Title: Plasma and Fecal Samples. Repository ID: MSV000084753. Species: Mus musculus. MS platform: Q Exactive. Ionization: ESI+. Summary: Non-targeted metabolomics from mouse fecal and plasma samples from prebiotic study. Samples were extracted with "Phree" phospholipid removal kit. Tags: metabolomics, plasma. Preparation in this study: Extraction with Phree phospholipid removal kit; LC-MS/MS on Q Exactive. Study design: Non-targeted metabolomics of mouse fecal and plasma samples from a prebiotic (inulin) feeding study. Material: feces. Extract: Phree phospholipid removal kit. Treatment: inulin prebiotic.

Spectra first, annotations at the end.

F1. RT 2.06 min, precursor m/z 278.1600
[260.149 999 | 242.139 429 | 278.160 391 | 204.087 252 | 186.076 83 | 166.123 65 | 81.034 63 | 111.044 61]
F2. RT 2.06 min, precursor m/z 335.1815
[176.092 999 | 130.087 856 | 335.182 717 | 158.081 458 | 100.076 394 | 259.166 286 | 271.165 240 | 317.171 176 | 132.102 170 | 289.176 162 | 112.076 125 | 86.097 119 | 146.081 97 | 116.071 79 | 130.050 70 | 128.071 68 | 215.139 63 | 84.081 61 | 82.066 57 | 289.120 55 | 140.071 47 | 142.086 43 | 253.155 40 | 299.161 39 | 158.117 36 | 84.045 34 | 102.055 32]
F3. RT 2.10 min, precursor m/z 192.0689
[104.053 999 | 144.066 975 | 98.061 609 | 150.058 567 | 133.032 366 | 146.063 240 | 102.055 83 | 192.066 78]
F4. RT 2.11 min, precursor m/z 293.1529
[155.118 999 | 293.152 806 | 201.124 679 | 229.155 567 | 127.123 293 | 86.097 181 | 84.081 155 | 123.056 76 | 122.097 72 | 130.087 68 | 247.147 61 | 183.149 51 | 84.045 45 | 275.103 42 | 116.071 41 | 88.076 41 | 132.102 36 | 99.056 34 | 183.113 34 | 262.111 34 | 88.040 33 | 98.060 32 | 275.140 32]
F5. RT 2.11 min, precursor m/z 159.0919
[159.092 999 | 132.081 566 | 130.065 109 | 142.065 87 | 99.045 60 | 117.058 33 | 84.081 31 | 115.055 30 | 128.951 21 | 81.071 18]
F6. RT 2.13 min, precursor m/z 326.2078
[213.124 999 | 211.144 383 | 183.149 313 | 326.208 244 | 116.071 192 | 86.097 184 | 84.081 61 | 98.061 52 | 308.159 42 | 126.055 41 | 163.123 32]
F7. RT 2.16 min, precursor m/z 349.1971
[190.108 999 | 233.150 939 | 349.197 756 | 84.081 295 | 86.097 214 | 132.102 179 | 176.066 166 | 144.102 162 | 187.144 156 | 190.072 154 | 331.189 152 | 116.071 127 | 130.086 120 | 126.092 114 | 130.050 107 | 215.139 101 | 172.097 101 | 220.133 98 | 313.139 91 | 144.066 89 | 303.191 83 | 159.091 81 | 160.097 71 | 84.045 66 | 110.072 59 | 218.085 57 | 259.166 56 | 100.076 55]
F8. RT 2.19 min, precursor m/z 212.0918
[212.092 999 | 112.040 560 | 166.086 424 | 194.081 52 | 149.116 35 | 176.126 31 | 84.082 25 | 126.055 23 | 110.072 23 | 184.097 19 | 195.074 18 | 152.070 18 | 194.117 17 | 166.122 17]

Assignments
F1 (278.1600): Ion formula probably C12H24NO6+. (p = 0.83).
Fragment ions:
  278.160 = C12H24NO6+ (precursor)
  260.149 = C12H22NO5+
  242.139 = C12H20NO4+
  204.087 = C8H14NO5+
  166.123 = C10H16NO+
  111.044 = C6H7O2+
  81.034 = C5H5O+
F2 (335.1815): C14H27N2O7+; most likely C14H26N2O7 as [M+H]+. No structure assigned. Class: Carboxylic acids and derivatives. (p = 0.98).
Fragment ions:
  335.182 = C14H27N2O7+ (precursor)
  317.171 = C14H25N2O6+
  289.176 = C13H25N2O5+
  271.165 = C13H23N2O4+
  259.166 = C12H23N2O4+
  253.155 = C13H21N2O3+
  215.139 = C10H19N2O3+
  176.092 = C7H14NO4+
  158.081 = C7H12NO3+
  146.081 = C6H12NO3+
  142.086 = C7H12NO2+
  140.071 = C7H10NO2+
  132.102 = C6H14NO2+
  130.087 = C6H12NO2+
  130.050 = C5H8NO3+
  128.071 = C6H10NO2+
  116.071 = C5H10NO2+
  112.076 = C6H10NO+
  100.076 = C5H10NO+
  86.097 = C5H12N+
  84.081 = C5H10N+
  82.066 = C5H8N+
F3 (192.0689): [M+H]+, C7H13NO3S, CSCCC(NC(C)=O)C(=O)O, N-acetyl-dl-methionine [level 2] Could also be CCCC(=O)NC(CS)C(=O)O. Class: Organic acids and derivatives > Carboxylic acids and derivatives.
Fragment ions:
  150.058 = C5H12NO2S+
  146.063 = C6H12NOS+
  144.066 = C6H10NO3+
  133.032 = C5H9O2S+
  104.053 = C4H10NS+
  102.055 = C4H8NO2+
  98.061 = C5H8NO+
F4 (293.1529): No confident match or formula.
F5 (159.0919): Ion formula C10H11N2+; adduct and structure open.
Fragment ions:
  159.092 = C10H11N2+ (precursor)
  142.065 = C10H8N+
  132.081 = C9H10N+
  130.065 = C9H8N+
  115.055 = C9H7+
F6 (326.2078): C16H28N3O4+; most likely C16H27N3O4 as [M+H]+. No structure assigned. Class: Polypeptides.
Fragment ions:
  326.208 = C16H28N3O4+ (precursor)
  213.124 = C10H17N2O3+
  211.144 = C11H19N2O2+
  183.149 = C10H19N2O+
  126.055 = C6H8NO2+
  116.071 = C5H10NO2+
  98.061 = C5H8NO+
  86.097 = C5H12N+
  84.081 = C5H10N+
Structure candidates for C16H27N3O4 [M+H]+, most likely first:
  47% Ile-Pro-Pro, CCC(C)C(N)C(=O)N1CCCC1C(=O)N1CCCC1C(=O)O
  32% Leu-Pro-Pro, CC(C)CC(N)C(=O)N1CCCC1C(=O)N1CCCC1C(=O)O
  21% not listed
F7 (349.1971): Ion formula probably C15H29N2O7+.
Fragment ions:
  349.197 = C15H29N2O7+ (precursor)
  303.191 = C14H27N2O5+
  259.166 = C12H23N2O4+
  233.150 = C10H21N2O4+
  220.133 = C13H18NO2+
  215.139 = C10H19N2O3+
  190.108 = C8H16NO4+
  190.072 = C7H12NO5+
  187.144 = C9H19N2O2+
  172.097 = C8H14NO3+
  160.097 = C7H14NO3+
  159.091 = C10H11N2+
  144.102 = C7H14NO2+
  144.066 = C6H10NO3+
  132.102 = C6H14NO2+
  130.086 = C6H12NO2+
  130.050 = C5H8NO3+
  126.092 = C7H12NO+
  116.071 = C5H10NO2+
  100.076 = C5H10NO+
  86.097 = C5H12N+
  84.081 = C5H10N+
  84.045 = C4H6NO+
F8 (212.0918): C10H14NO4+; most likely C10H13NO4 as [M+H]+. No structure assigned. (p = 0.86).
Fragment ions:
  212.092 = C10H14NO4+ (precursor)
  194.081 = C10H12NO3+
  166.086 = C9H12NO2+
  126.055 = C6H8NO2+
  112.040 = C5H6NO2+
  84.082 = C5H10N+
